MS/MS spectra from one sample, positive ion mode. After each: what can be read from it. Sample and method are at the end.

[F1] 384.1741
strong (>30%): 253.0792 [C15H13N2S+] 384.1742 [precursor]
medium (5-30%): 158.1176 [C8H16NO2+] 221.1074 [C15H13N2+] 254.0820 279.0947 [C17H15N2S+]
weak (<5%): 59.0496 89.0597 210.0370 [C13H8NS+ (piece *C1=Nc2ccccc2Sc2ccccc21)]
Identity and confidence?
C21H25N3O2S, seen as [M+H]+. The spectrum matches Quetiapine, OCCOCCN1CCN(C2=Nc3ccccc3Sc3ccccc32)CC1 (MSI level 2). Compound class: Organoheterocyclic compounds > Benzothiazepines. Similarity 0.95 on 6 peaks. RT 204 s.

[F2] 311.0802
strong (>30%): 108.0444 [C6H6NO+] 156.0115 [C6H6NO2S+] 156.0769 [C6H10N3O2+] 311.0803 [precursor]
medium (5-30%): 85.0285 92.0495 [C6H6N+] 155.0690 218.0233 [C6H8N3O4S+ (loss of C6H7N)] 245.1032 [C12H13N4O2+ (loss of H2O2S)]
weak (<5%): 68.0498 110.0601 [C6H8NO+] 127.0504 [C5H7N2O2+] 154.0612 [C6H8N3O2+] 157.0147 157.0807 173.0587 230.0804 236.0337
Which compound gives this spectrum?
Putatively Sulfadimethoxine (C12H14N4O4S, [M+H]+): COc1cc(NS(=O)(=O)c2ccc(N)cc2)nc(OC)n1 Alternative with the same formula: Sulfadoxine (COc1ncnc(NS(=O)(=O)c2ccc(N)cc2)c1OC). Belongs to Benzenoids > Benzene and substituted derivatives. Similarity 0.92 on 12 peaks. RT 212 s.

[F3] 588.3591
strong (>30%): 201.1124 [C10H17O4+]
medium (5-30%): 83.0856 [C6H11+] 89.0598 [C4H9O2+] 133.0861 [C6H13O3+] 245.1389 [C12H21O5+] 289.1639 [C14H25O6+]
weak (<5%): 87.0444 91.9269 125.0892 126.0811 290.2521 293.0904 333.1903 348.3693
Which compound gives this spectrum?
C26H54NO13+; most likely C26H50O13 as [M+NH4]+. No structure assigned. Class: Fatty Acyls. RT 215 s.
Candidates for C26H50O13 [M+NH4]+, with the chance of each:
- O=C(CCCCCCC(=O)OCCOCCOCCOCCOCCO)OCCOCCOCCOCCO (in silico) 0.19
- other 0.81

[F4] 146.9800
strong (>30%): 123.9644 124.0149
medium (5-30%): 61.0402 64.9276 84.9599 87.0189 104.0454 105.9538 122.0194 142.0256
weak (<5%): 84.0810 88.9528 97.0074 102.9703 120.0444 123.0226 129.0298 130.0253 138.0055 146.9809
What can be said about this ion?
No confident match or formula. RT 210 s.

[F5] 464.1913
strong (>30%): 203.0700 [C12H11O3+] 288.1592 [C17H22NO3+]
medium (5-30%): 89.0598 [C4H9O2+] 137.0598 [C8H9O2+] 289.1619
weak (<5%): 60.9627 82.0914 84.0810 118.9409 204.0741 220.8632 292.1607 319.9966
What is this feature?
C23H30NO9+; most likely C23H29NO9 as [M+H]+. No structure assigned. Class: Organooxygen compounds. RT 213 s.
Candidates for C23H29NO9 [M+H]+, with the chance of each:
- COc1cc(C=CC=CC(=O)N2CCCCC2)ccc1OC1OC(C(=O)O)C(O)C(O)C1O (in silico) 0.21
- COc1ccc(C=CC=CC(=O)N2CCCCC2)cc1OC1OC(C(=O)O)C(O)C(O)C1O (in silico) 0.03
- other 0.76

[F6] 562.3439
strong (>30%): 89.0598 [C4H9O2+] 103.0390 [C4H7O3+] 131.0703 [C6H11O3+] 133.0859 [C6H13O3+]
medium (5-30%): 87.0443 [C4H7O2+] 175.0968 [C8H15O4+] 177.1125 [C8H17O4+]
weak (<5%): 73.0651 76.9784 402.1654 466.7874 517.9709 545.3188 [C24H49O13+ (loss of NH3)]
Which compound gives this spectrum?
C24H52NO13+; most likely C24H48O13 as [M+NH4]+. No structure assigned. Class: Carboxylic acids and derivatives. RT 198 s.
Candidates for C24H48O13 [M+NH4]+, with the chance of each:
- CCOC(=O)COCCOCCOCCOCCOCCOCCOCCOCCOCCOCCO (in silico) 0.19
- other 0.81

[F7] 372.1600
strong (>30%): 176.0818 [C9H10N3O+ (piece *CCCn1nc2ccccn2c1=O)] 372.1587 [precursor]
medium (5-30%): 148.0505 [C7H6N3O+ (piece *Cn1nc2ccccn2c1=O)] 148.0867 [C8H10N3+]
weak (<5%): 177.0854
Which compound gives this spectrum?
C19H22ClN5O, seen as [M+H]+; assigned to Trazodone, O=c1n(CCCN2CCN(c3cccc(Cl)c3)CC2)nc2ccccn12. Class: Diazinanes. RT 202 s.
Candidates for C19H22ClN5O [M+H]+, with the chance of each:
- Trazodone, O=c1n(CCCN2CCN(c3cccc(Cl)c3)CC2)nc2ccccn12 1.00
- other 0.00

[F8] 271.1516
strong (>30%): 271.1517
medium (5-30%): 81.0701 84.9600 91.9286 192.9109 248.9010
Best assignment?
No annotation. RT 225 s.

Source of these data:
Species: Homo sapiens
Mass spectrometer: Q Exactive
Preparation in this study: DDA LC-MS/MS on Q Exactive; plasma (NIST SRM 1950) alone or spiked with PEG or swab extract.
Study design: Evaluation dataset for a computational Kendrick mass filter that removes oligomer (polymer) ions from mass spectra. Runs include plasma reference material, plasma spiked with polyethylene glycol or swab extract, and the polymer and swab extract alone.
Method: DDA, Q Exactive
Treatment: spiked with swab extract
Material: plasma (NIST SRM 1950)
Data set: KendrickMassFilter EvaluationDataset PUBLIC
Accession: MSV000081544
